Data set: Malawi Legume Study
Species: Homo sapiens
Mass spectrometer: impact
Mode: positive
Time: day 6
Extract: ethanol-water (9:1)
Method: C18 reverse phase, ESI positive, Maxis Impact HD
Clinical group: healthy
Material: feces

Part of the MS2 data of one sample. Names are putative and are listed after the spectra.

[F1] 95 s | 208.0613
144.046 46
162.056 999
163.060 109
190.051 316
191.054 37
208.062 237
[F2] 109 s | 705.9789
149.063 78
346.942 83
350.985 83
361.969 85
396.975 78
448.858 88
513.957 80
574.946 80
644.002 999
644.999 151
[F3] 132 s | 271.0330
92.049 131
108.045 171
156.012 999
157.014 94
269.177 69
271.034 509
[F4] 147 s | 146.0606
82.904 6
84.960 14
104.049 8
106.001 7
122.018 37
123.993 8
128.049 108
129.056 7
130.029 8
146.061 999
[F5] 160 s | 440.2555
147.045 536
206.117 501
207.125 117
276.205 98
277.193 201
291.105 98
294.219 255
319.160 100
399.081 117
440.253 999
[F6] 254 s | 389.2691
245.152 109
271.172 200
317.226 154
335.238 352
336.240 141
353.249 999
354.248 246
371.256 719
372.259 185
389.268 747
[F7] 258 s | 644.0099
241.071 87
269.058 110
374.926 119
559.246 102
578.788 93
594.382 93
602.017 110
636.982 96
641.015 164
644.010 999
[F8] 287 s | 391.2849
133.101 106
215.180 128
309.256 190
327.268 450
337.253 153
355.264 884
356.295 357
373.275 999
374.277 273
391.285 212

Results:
F1 (208.0613): Ion formula C10H10NO4+; adduct and structure open.
Peak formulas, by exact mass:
- 144.046 C9H6NO+
- 162.056 C9H8NO2+
- 190.051 C10H8NO3+
- 208.062 precursor
F2 (705.9789): Unassigned.
F3 (271.0330): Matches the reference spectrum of sulfamethizole. Formula C9H10N4O2S2, ion [M+H]+, structure c1(NS(=O)(=O)c2ccc(N)cc2)nnc(C)s1.
Peak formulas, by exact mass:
- 92.049 C6H6N+ (*c1ccc(N)cc1)
- 108.045 C6H6NO+
- 156.012 C6H6NO2S+ (*S(=O)(=O)c1ccc(N)cc1)
- 271.034 precursor
F4 (146.0606): Ion formula C9H8NO+; adduct and structure open.
Peak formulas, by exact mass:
- 104.049 C7H6N+
- 128.049 C9H6N+
- 146.061 precursor
F5 (440.2555): C25H34N3O4+; most likely C25H33N3O4 as [M+H]+. No structure assigned.
Candidates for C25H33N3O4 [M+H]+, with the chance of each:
- 0.17 O=C(C=Cc1ccc(O)cc1)NCCCCNCCCNC(=O)CCc1ccc(O)cc1 (in silico)
- 0.03 O=C1CC(c2ccc(O)cc2)NCCCN(C(=O)CCc2ccc(O)cc2)CCCCN1 (in silico)
- 0.80 something else
Peak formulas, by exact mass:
- 147.045 C9H7O2+
- 206.117 C12H16NO2+
- 277.193 C16H25N2O2+
- 440.253 precursor
F6 (389.2691): Ion formula C24H37O4+; adduct and structure open.
Peak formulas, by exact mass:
- 245.152 C16H21O2+
- 271.172 C18H23O2+
- 317.226 C24H29+
- 335.238 C24H31O+
- 353.249 C24H33O2+
- 371.256 C24H35O3+
- 389.268 precursor
F7 (644.0099): No confident match or formula.
F8 (391.2849): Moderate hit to 12-Ketolithocholic acid, CC(CCC(=O)O)C1CCC2C3CCC4CC(O)CCC4(C)C3CC(=O)C12C; C24H38O4 as [M+H]+. The formula is firmer than the structure.
Peak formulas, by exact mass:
- 133.101 C10H13+
- 215.180 C16H23+
- 309.256 C23H33+
- 327.268 C23H35O+
- 337.253 C24H33O+
- 355.264 C24H35O2+
- 373.275 C24H37O3+
